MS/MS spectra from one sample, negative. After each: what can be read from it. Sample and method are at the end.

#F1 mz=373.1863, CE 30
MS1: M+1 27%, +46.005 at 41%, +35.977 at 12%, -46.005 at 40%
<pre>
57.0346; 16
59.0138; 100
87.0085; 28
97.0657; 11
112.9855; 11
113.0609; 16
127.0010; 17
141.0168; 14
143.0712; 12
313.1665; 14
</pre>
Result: Composition C18H29O8-; not identified further. Elutes at 26.9 min.
Peaks:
  57.0346 = C3H5O-
  59.0138 = C2H3O2-
  87.0085 = C3H3O3-
  97.0657 = C6H9O-
  113.0609 = C6H9O2-
  143.0712 = C7H11O3-
  313.1665 = C16H25O6-

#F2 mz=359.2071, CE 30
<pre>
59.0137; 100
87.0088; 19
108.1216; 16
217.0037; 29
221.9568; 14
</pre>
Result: Composition C18H31O7-; not identified further. Elutes at 26.9 min.
Peaks:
  59.0137 = C2H3O2-
  87.0088 = C3H3O3-

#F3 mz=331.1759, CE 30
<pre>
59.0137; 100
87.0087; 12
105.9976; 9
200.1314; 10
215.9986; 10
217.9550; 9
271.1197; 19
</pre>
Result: Composition C16H27O7-; not identified further. Elutes at 26.9 min.
Peaks:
  59.0137 = C2H3O2-
  87.0087 = C3H3O3-
  271.1197 = C13H19O6-

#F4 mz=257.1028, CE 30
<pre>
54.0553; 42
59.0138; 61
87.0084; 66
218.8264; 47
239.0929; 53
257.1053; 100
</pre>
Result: Composition C12H17O6-; not identified further. Elutes at 26.9 min.
Peaks:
  59.0138 = C2H3O2-
  87.0084 = C3H3O3-
  239.0929 = C12H15O5-
  257.1053 = C12H17O6- (precursor)

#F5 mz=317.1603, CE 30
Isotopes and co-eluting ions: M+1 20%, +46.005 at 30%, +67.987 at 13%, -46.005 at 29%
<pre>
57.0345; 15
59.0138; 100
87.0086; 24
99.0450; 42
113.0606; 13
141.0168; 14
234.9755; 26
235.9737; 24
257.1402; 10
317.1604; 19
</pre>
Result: Ion formula probably C15H25O7-. Elutes at 26.9 min.
Peaks:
  57.0345 = C3H5O-
  59.0138 = C2H3O2-
  87.0086 = C3H3O3-
  99.0450 = C5H7O2-
  113.0606 = C6H9O2-
  257.1402 = C13H21O5-
  317.1604 = C15H25O7- (precursor)

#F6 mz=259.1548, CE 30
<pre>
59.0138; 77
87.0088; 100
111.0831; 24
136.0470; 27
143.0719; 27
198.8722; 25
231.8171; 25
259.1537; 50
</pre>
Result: Composition C13H23O5-; not identified further. Elutes at 26.9 min.
Peaks:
  59.0138 = C2H3O2-
  87.0088 = C3H3O3-
  143.0719 = C7H11O3-
  259.1537 = C13H23O5- (precursor)

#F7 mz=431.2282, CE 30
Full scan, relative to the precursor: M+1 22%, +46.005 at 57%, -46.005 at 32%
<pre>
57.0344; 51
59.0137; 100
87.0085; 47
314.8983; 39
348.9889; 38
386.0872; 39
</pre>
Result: Composition C21H35O9-; not identified further. Elutes at 26.9 min.
Peaks:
  57.0344 = C3H5O-
  59.0137 = C2H3O2-
  87.0085 = C3H3O3-

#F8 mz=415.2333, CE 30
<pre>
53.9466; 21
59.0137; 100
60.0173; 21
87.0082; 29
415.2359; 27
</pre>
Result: Composition C21H35O8-; not identified further. Elutes at 26.9 min.
Peaks:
  59.0137 = C2H3O2-
  87.0082 = C3H3O3-
  415.2359 = C21H35O8- (precursor)

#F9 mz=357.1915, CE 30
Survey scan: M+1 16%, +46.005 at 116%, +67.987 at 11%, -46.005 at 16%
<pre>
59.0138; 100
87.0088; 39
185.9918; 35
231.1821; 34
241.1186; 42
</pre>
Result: Composition C18H29O7-; not identified further. Elutes at 26.9 min.
Peaks:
  59.0138 = C2H3O2-
  87.0088 = C3H3O3-

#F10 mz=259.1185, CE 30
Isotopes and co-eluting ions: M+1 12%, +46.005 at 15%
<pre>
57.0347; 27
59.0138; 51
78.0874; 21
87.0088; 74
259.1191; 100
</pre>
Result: Composition C12H19O6-; not identified further. Elutes at 26.9 min.
Peaks:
  57.0347 = C3H5O-
  59.0138 = C2H3O2-
  87.0088 = C3H3O3-
  259.1191 = C12H19O6- (precursor)

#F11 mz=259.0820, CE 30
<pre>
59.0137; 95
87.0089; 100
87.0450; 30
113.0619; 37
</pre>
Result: Composition C11H15O7-; not identified further. Elutes at 26.9 min.
Peaks:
  59.0137 = C2H3O2-
  87.0089 = C3H3O3-
  87.0450 = C4H7O2-

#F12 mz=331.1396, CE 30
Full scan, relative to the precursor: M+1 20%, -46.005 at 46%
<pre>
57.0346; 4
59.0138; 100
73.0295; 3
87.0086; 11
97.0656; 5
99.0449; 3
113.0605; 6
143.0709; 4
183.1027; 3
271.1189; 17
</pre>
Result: Composition C15H23O8-; not identified further. Elutes at 26.9 min.
Peaks:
  59.0138 = C2H3O2-
  87.0086 = C3H3O3-
  97.0656 = C6H9O-
  113.0605 = C6H9O2-
  271.1189 = C13H19O6-

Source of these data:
Organism: Caenorhabditis elegans
MS platform: Thermo Orbitrap ID-X Tribrid
Method: negative mode lipidomics, C18
Material: whole worms (day 1 adults)
Genotype: osm-8(dr170) mutant
Medium: NGM plates with OP50, 51 mM NaCl
Time: day 1 adult
Sample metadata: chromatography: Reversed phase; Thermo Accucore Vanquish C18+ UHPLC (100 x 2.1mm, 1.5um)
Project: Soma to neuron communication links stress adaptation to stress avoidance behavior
